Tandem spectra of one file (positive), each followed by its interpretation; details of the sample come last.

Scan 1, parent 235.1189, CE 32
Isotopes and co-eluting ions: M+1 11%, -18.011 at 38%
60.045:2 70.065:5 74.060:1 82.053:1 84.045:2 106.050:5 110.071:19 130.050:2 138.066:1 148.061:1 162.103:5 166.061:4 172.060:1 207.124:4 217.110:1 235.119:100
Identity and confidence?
Level 3: C11H14N4O2 | [M+H]+ | Cyclo(his-pro) or isomer | O=C1NC(Cc2cnc[nH]2)C(=O)N2CCCC12. Class: Organic acids and derivatives > Carboxylic acids and derivatives. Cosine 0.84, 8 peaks. Retention 0.7 min.
Fragment ions: 70.065 = C4H8N+ | 110.071 = C5H8N3+ | 138.066 = C6H8N3O+ | 162.103 = C9H12N3+ | 166.061 = C7H8N3O2+ | 207.124 = C10H15N4O+ | 235.119 = C11H15N4O2+ precursor

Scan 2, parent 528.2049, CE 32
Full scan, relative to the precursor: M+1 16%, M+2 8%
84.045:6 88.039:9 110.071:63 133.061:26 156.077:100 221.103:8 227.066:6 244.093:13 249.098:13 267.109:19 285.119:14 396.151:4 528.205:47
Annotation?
Ion C20H30N7O10+, likely [M+H]+ of C20H29N7O10; structure open. Class: Polypeptides. (p = 1.00). Retention 0.7 min.
Structure candidates for C20H29N7O10 [M+H]+, most likely first: NC(=O)CCC(NC(=O)C(N)CC(=O)O)C(=O)NC(CCC(=O)O)C(=O)NC(Cc1cnc[nH]1)C(=O)O (in silico) 0.21 | something else 0.79
Fragment ions: 84.045 = C4H6NO+ | 88.039 = C3H6NO2+ | 110.071 = C5H8N3+ | 133.061 = C4H9N2O3+ | 156.077 = C6H10N3O2+ | 227.066 = C9H11N2O5+ | 244.093 = C9H14N3O5+ | 249.098 = C11H13N4O3+ | 267.109 = C11H15N4O4+ | 285.119 = C11H17N4O5+ | 396.151 = C16H22N5O7+ | 528.205 = C20H30N7O10+ precursor

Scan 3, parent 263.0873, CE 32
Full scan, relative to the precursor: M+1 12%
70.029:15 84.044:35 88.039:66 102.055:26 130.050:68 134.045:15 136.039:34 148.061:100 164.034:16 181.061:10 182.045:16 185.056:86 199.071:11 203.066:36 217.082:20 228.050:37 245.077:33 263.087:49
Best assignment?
The ion is C9H15N2O7+. Class: Carboxylic acids and derivatives. (p = 1.00). Retention 0.7 min.
Fragment ions: 70.029 = C3H4NO+ | 84.044 = C4H6NO+ | 88.039 = C3H6NO2+ | 102.055 = C4H8NO2+ | 130.050 = C5H8NO3+ | 134.045 = C4H8NO4+ | 136.039 = C7H6NO2+ | 148.061 = C5H10NO4+ | 164.034 = C8H6NO3+ | 181.061 = C8H9N2O3+ | 182.045 = C8H8NO4+ | 185.056 = C7H9N2O4+ | 199.071 = C8H11N2O4+ | 203.066 = C7H11N2O5+ | 217.082 = C8H13N2O5+ | 228.050 = C9H10NO6+ | 245.077 = C9H13N2O6+ | 263.087 = C9H15N2O7+ precursor

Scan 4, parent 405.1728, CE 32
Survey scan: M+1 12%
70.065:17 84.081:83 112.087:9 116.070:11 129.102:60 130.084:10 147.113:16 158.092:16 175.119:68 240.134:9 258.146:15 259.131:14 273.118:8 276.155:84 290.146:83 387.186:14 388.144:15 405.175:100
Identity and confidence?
Ion C14H25N6O8+, likely [M+H]+ of C14H24N6O8; structure open. (p = 0.99). Retention 0.7 min.
Structure candidates for C14H24N6O8 [M+H]+, most likely first: aspartylaspartylarginine, NC(N)=NCCCC(NC(=O)C(CC(=O)O)NC(=O)C(N)CC(=O)O)C(=O)O 0.48 | something else 0.52
Fragment ions: 70.065 = C4H8N+ | 84.081 = C5H10N+ | 112.087 = C5H10N3+ | 116.070 = C5H10NO2+ | 129.102 = C6H13N2O+ | 147.113 = C6H15N2O2+ | 158.092 = C6H12N3O2+ | 175.119 = C6H15N4O2+ | 240.134 = C11H18N3O3+ | 258.146 = C11H20N3O4+ | 259.131 = C12H15N6O+ | 276.155 = C11H22N3O5+ | 290.146 = C10H20N5O5+ | 405.175 = C14H25N6O8+ precursor

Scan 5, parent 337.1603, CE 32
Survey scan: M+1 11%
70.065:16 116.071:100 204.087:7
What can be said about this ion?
Ion formula probably C13H25N2O8+. (p = 0.60). Retention 0.7 min.
Structure candidates for C13H24N2O8 [M+H]+, most likely first: CC(=O)NC1C(O)OC(CO)C(O)C1OC(C)CNCC(=O)O 0.43 | something else 0.57
Fragment ions: 70.065 = C4H8N+ | 116.071 = C5H10NO2+ | 204.087 = C8H14NO5+

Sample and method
Species: Homo sapiens
Acquired on: Thermo Q Exactive HF-X Orbitrap
Study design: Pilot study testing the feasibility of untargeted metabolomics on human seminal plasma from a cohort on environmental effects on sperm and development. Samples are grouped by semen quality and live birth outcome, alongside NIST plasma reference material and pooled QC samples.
Birth outcome: Live birth
Clinical group: normal semen quality
Material: seminal plasma
Sample: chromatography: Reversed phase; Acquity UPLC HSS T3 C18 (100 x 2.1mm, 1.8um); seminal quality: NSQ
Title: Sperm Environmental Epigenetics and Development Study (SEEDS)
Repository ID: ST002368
